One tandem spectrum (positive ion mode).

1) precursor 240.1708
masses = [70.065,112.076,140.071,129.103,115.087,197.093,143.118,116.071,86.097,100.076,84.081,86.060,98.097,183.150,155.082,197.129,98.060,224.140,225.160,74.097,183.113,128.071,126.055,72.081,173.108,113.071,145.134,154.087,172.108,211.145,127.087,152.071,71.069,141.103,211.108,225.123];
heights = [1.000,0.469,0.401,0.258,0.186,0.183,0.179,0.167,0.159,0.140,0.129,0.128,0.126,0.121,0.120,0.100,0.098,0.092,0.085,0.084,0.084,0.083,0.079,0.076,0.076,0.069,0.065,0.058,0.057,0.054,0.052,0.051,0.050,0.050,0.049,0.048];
ann = ["C4H8N+","C6H10NO+","C7H10NO2+","C6H13N2O+","C5H11N2O+","","C7H15N2O+","C5H10NO2+","C5H12N+","C5H10NO+","C5H10N+","C4H8NO+","C6H12N+","C10H19N2O+","C7H11N2O2+","C10H17N2O2+","C5H8NO+","C11H18N3O2+","","C4H12N+","C9H15N2O2+","C6H10NO2+","C6H8NO2+","C4H10N+","C11H13N2+","C5H9N2O+","C7H17N2O+","C8H12NO2+","C7H14N3O2+","C11H19N2O2+","C6H11N2O+","C8H10NO2+","","C7H13N2O+","",""]
Call: Best ion formula, uncertain: C12H22N3O2+. Confidence 0.51. Retention 0.7 min.

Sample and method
Sample origin: Homo sapiens
Mass spectrometer: Q Exactive
Method: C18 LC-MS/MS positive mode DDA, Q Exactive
Material: tooth crown (enamel and dentin)
Treatment: peroxymonosulfate bleaching
Dataset: phase 3 300 human teeth samples
Keywords: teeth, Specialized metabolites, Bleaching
